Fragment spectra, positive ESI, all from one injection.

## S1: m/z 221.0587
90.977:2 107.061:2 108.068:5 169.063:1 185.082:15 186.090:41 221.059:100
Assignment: C10H10ClN4+; most likely C10H9ClN4 as [M+H]+. No structure assigned. (p = 0.98). tR 150 s.
Peak formulas, by exact mass: 221.059 precursor; 186.090 C10H10N4+•; 185.082 C10H9N4+ loss of HCl; 108.068 C6H8N2+•
Chance of each structure for C10H9ClN4 [M+H]+: 4-N-(6-chloropyridazin-3-yl)benzene-1,4-diamine, Nc1ccc(Nc2ccc(Cl)nn2)cc1: 0.15; 4-N-(5-chloropyrimidin-2-yl)benzene-1,4-diamine, Nc1ccc(Nc2ncc(Cl)cn2)cc1: 0.04; Nc1ccc(Nc2nccc(Cl)n2)cc1 (in silico): 0.03; not listed: 0.78

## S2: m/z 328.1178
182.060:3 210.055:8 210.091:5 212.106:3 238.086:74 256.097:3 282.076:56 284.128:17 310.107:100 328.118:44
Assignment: C18H18NO5+; most likely C18H17NO5 as [M+H]+. No structure assigned. (p = 0.98). tR 217 s.
Peak formulas, by exact mass: 328.118 precursor; 310.107 C18H16NO4+ loss of H2O; 284.128 C17H18NO3+ loss of CO2; 282.076 C16H12NO4+ loss of C2H6O; 238.086 C15H12NO2+ loss of C3H6O3; 210.055 C13H8NO2+

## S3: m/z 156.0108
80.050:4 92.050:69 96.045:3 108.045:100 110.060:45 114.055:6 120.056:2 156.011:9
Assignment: Sulfanilic acid, Nc1ccc(S(=O)(=O)O)cc1; C6H7NO3S, [M+H-H2O]+. No standard was run. Class: Benzene and substituted derivatives. (p = 0.96). tR 252 s.
Peak formulas, by exact mass: 156.011 precursor; 108.045 C6H6NO+ loss of OS; 92.050 C6H6N+ (piece *c1ccc(N)cc1); 80.050 C5H6N+ loss of CO2S
Chance of each structure for C6H7NO3S [M+H-H2O]+: Sulfanilic acid, Nc1ccc(S(=O)(=O)O)cc1: 0.96; not listed: 0.04

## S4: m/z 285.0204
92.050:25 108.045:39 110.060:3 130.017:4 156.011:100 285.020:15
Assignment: [M+H]+ of Sulfachloropyridazine (C10H9ClN4O2S); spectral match. Nc1ccc(S(=O)(=O)Nc2ccc(Cl)nn2)cc1. Compound class: Benzenoids > Benzene and substituted derivatives. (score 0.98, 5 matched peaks). tR 291 s.
Peak formulas, by exact mass: 285.020 precursor; 156.011 C6H6NO2S+ (piece *S(=O)(=O)c1ccc(N)cc1); 130.017 C4H5ClN3+ (piece *Nc1ccc(Cl)nn1); 110.060 C6H8NO+; 108.045 C6H6NO+; 92.050 C6H6N+ (piece *c1ccc(N)cc1)

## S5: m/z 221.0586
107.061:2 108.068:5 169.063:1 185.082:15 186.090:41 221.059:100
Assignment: C10H10ClN4+; most likely C10H9ClN4 as [M+H]+. No structure assigned. (p = 0.98). tR 291 s.
Peak formulas, by exact mass: 221.059 precursor; 186.090 C10H10N4+•; 185.082 C10H9N4+ loss of HCl; 108.068 C6H8N2+•
Chance of each structure for C10H9ClN4 [M+H]+: 4-N-(6-chloropyridazin-3-yl)benzene-1,4-diamine, Nc1ccc(Nc2ccc(Cl)nn2)cc1: 0.15; 4-N-(5-chloropyrimidin-2-yl)benzene-1,4-diamine, Nc1ccc(Nc2ncc(Cl)cn2)cc1: 0.04; Nc1ccc(Nc2nccc(Cl)n2)cc1 (in silico): 0.03; not listed: 0.78

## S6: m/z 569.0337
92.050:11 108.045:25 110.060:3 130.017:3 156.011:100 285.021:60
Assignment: The ion is C20H19Cl2N8O4S2+. Class: Benzene and substituted derivatives. (p = 1.00). tR 292 s.
Peak formulas, by exact mass: 108.045 C6H6NO+; 92.050 C6H6N+

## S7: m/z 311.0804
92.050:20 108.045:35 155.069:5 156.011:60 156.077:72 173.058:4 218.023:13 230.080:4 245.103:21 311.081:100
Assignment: Neutral formula C12H14N4O4S ([M+H]+); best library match Sulfadimethoxine, SMILES COc1cc(NS(=O)(=O)c2ccc(N)cc2)nc(OC)n1. (Benzene and substituted derivatives). tR 371 s.
Peak formulas, by exact mass: 311.081 precursor; 245.103 C12H13N4O2+ loss of H2O2S; 218.023 C6H8N3O4S+ (piece *S(=O)(=O)Nc1cc(OC)nc(OC)n1); 156.077 C6H10N3O2+ (piece *Nc1cc(OC)nc(OC)n1); 156.011 C6H6NO2S+ (piece *S(=O)(=O)c1ccc(N)cc1); 108.045 C6H6NO+; 92.050 C6H6N+ (piece *c1ccc(N)cc1)

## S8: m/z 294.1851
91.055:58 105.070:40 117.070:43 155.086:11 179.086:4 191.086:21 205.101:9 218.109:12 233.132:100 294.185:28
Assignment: The ion is C20H24NO+. Class: Dibenzocycloheptenes. (p = 1.00). tR 459 s.
Peak formulas, by exact mass: 294.185 precursor; 233.132 C18H17+ loss of C2H7NO; 218.109 C17H14+•; 205.101 C16H13+ loss of C4H11NO; 191.086 C15H11+; 155.086 C12H11+; 117.070 C9H9+; 105.070 C8H9+; 91.055 C7H7+

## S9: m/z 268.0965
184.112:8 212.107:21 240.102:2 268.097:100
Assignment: The ion is C16H14NO3+. Class: Coumarins and derivatives. (p = 1.00). tR 531 s.
Peak formulas, by exact mass: 268.097 precursor; 240.102 C15H14NO2+ loss of CO; 212.107 C14H14NO+ loss of C2O2; 184.112 C13H14N+ loss of C3O3
Chance of each structure: Coumarin 343, O=C(O)c1cc2cc3c4c(c2oc1=O)CCCN4CCC3 as [M+H-H2O]+: 0.30; Cc1cc(=O)oc2c1c(=O)n1c3c(cccc23)CCC1 as [M+H]+: 0.04; not listed: 0.66

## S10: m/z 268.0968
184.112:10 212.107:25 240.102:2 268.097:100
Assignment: The ion is C16H14NO3+. Class: Coumarins and derivatives. (p = 1.00). tR 570 s.
Peak formulas, by exact mass: 268.097 precursor; 212.107 C14H14NO+ loss of C2O2; 184.112 C13H14N+ loss of C3O3
Chance of each structure: Coumarin 343, O=C(O)c1cc2cc3c4c(c2oc1=O)CCCN4CCC3 as [M+H-H2O]+: 0.30; Cc1cc(=O)oc2c1c(=O)n1c3c(cccc23)CCC1 as [M+H]+: 0.04; not listed: 0.66

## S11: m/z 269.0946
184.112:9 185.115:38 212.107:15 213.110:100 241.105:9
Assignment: Unknown. tR 571 s.

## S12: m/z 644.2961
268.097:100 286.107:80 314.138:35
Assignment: The ion is C36H42N3O8+. This ion alone may not settle the call. (p = 0.90). tR 574 s.
Peak formulas, by exact mass: 286.107 C16H16NO4+; 268.097 C16H14NO3+

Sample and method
Instrument: Q Exactive
Sample: run type: pooled QC
Study: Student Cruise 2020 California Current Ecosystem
Keywords: DOM, Ocean, CCE
